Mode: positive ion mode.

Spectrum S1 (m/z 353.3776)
81.0700 : 42 <C6H9+>; 83.0856 : 768 <C6H11+>; 85.1013 : 321 <C6H13+>; 97.1012 : 1000 <C7H13+>; 111.1168 : 479 <C8H15+>; 125.1321 : 125 <C9H17+>
Call: The ion is C24H49O+. Likely class: Fatty Acyls. Observed at 9.2 min.

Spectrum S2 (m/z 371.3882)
81.0701 : 53 <C6H9+>; 83.0857 : 721 <C6H11+>; 85.1013 : 334 <C6H13+>; 95.0855 : 31; 97.1012 : 1000 <C7H13+>; 99.1170 : 45 <C7H15+>; 111.1169 : 512 <C8H15+>; 125.1322 : 185 <C9H17+>;
139.1479 : 22; 299.8687 : 24
Call: Likely formula C24H50O2 ([M+H]+, ion C24H51O2+). Likely class: Fatty Acyls. Observed at 9.2 min.
Ranked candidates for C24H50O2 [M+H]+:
  tetracosane-1,14-diol, CCCCCCCCCCC(O)CCCCCCCCCCCCCO, p=0.12
  tetracosane-1,15-diol, CCCCCCCCCC(O)CCCCCCCCCCCCCCO, p=0.09
  tetracosane-1,12-diol, CCCCCCCCCCCCC(O)CCCCCCCCCCCO, p=0.08
  1,24-Tetracosanediol, OCCCCCCCCCCCCCCCCCCCCCCCCO, p=0.05
  CCCCCCCCCCCC(O)CCCCCCCCCCCCO (in silico), p=0.04
  not listed, p=0.62

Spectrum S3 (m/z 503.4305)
81.0701 : 55 <C6H9+>; 83.0857 : 579 <C6H11+>; 85.1012 : 273 <C6H13+>; 97.0282 : 27; 97.1012 : 1000 <C7H13+>; 99.1169 : 43 <C7H15+>; 109.1012 : 34; 111.1168 : 634 <C8H15+>;
125.1326 : 272 <C9H17+>; 139.1480 : 78 <C10H19+>; 153.1630 : 35; 165.8011 : 30; 317.8245 : 30; 431.5276 : 28
Call: The ion is C29H59O6+. Another ion of the same compound would help confirm this. Observed at 9.2 min.

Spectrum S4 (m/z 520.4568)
81.0700 : 50 <C6H9+>; 83.0856 : 625 <C6H11+>; 85.1013 : 301 <C6H13+>; 95.0853 : 37; 97.1012 : 1000 <C7H13+>; 99.1167 : 40 <C7H15+>; 111.1168 : 673 <C8H15+>; 125.1324 : 275 <C9H17+>;
139.1480 : 81 <C10H19+>; 153.1639 : 48 <C11H21+>; 167.1800 : 40; 353.3779 : 208 <C24H49O+>
Call: Likely formula C29H58O6 ([M+NH4]+, ion C29H62NO6+). Observed at 9.3 min.

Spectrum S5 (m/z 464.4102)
81.0701 : 144 <C6H9+>; 83.0856 : 172 <C6H11+>; 95.0854 : 206 <C7H11+>; 107.0854 : 176 <C8H11+>; 109.1011 : 190 <C8H13+>; 121.1012 : 180 <C9H13+>; 135.1167 : 208 <C10H15+>; 145.1010 : 174 <C11H13+>;
147.1167 : 222 <C11H15+>; 159.1170 : 325 <C12H15+>; 161.1324 : 328 <C12H17+>; 173.1324 : 152 <C13H17+>; 187.1480 : 469 <C14H19+>; 213.1638 : 175 <C16H21+>; 215.1794 : 286; 225.1636 : 225 <C17H21+>;
229.1952 : 132; 239.1795 : 192 <C18H23+>; 253.1950 : 225 <C19H25+>; 393.3515 : 1000 <C29H45+ (loss of H9NO3)>; 411.3617 : 989 <C29H47O+ (loss of 2 H2O + NH3)>; 429.3724 : 511 <C29H49O2+ (loss of H2O + NH3)>
Call: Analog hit: cholestan-6-oxo-3,5-diol (LMST01010126) | CC(C)CCCC(C)C1CCC2C3CC(=O)C4(O)CC(O)CCC4(C)C3CCC12C | [M+NH4]+ | delta +28.0313 | +C2H4. Likely C29H50O3, observed as [M+NH4]+. The link is tentative. Observed at 9.3 min.

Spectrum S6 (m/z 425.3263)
81.0700 : 117 <C6H9+>; 83.0855 : 41 <C6H11+>; 85.1011 : 60 <C6H13+>; 95.0854 : 298 <C7H11+>; 97.1010 : 66 <C7H13+>; 105.0699 : 34; 109.1011 : 94 <C8H13+>; 123.0805 : 96 <C8H11O+>;
123.1165 : 74 <C9H15+>; 141.0546 : 58 <C7H9O3+>; 155.1064 : 40 <C9H15O2+>; 169.1228 : 31; 183.1012 : 69 <C10H15O3+>; 197.1170 : 1000 <C11H17O3+>; 197.1897 : 36; 211.1337 : 31;
269.2102 : 35; 333.2800 : 35; 337.3102 : 201 <C22H41O2+ (loss of C3H4O3)>; 365.3047 : 811 <C23H41O3+ (loss of C2H4O2)>; 393.3004 : 268 <C24H41O4+ (loss of CH4O)>; 425.3260 : 939 <C25H45O5+ (precursor)>
Call: Likely formula C25H44O5 ([M+H]+, ion C25H45O5+). Observed at 9.3 min.

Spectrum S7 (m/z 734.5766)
81.0699 : 50 <C6H9+>; 83.0856 : 47 <C6H11+>; 90.0551 : 41 <C3H8NO2+>; 95.0858 : 42 <C7H11+>; 97.1019 : 38; 103.8973 : 24; 107.0859 : 35; 145.0162 : 27;
184.0733 : 130 <C9H12O4+•>; 252.2685 : 62 <C17H34N+>; 264.2685 : 390 <C18H34N+>; 265.2533 : 92 <C18H33O+>; 272.2596 : 57; 282.2791 : 696 <C18H36NO+>; 300.2896 : 224 <C18H38NO2+>; 314.2680 : 42 <C18H36NO3+>;
318.3004 : 37; 518.4957 : 69; 536.5004 : 157; 554.5145 : 1000 <C34H68NO4+>; 572.5240 : 219 <C34H70NO5+>; 609.5357 : 33
Call: Likely formula C40H79NO10 ([M+H]+, ion C40H80NO10+). Likely class: Sphingolipids. Observed at 9.3 min.

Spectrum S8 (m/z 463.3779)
81.0700 : 102 <C6H9+>; 83.0859 : 105 <C6H11+>; 85.1013 : 167 <C6H13+>; 95.0856 : 118 <C7H11+>; 97.1012 : 117 <C7H13+>; 109.0649 : 117 <C7H9O+>; 109.1012 : 87 <C8H13+>; 111.1170 : 107 <C8H15+>;
123.0805 : 140 <C8H11O+>; 125.0598 : 153 <C7H9O2+>; 127.0753 : 551 <C7H11O2+>; 139.0753 : 1000 <C8H11O2+>; 151.0748 : 72 <C9H11O2+>; 167.0706 : 85 <C9H11O3+>; 177.0910 : 169 <C11H13O2+>; 301.2872 : 116;
319.2993 : 168 <C22H39O+>; 347.3304 : 211 <C24H43O+>; 417.3728 : 297 <C28H49O2+ (loss of CH2O2)>; 427.3559 : 66 <C29H47O2+ (loss of 2 H2O)>; 445.3675 : 729 <C29H49O3+ (loss of H2O)>; 463.3769 : 701 <C29H51O4+ (precursor)>
Call: The ion is C29H51O4+. Observed at 9.3 min.

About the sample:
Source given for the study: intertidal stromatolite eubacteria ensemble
Mass spectrometer: Q Exactive
Preparation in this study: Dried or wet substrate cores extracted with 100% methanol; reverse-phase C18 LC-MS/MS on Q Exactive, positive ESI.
Core depth: top
Material: stromatolite substrate core
Extract: methanol (100%)
Method: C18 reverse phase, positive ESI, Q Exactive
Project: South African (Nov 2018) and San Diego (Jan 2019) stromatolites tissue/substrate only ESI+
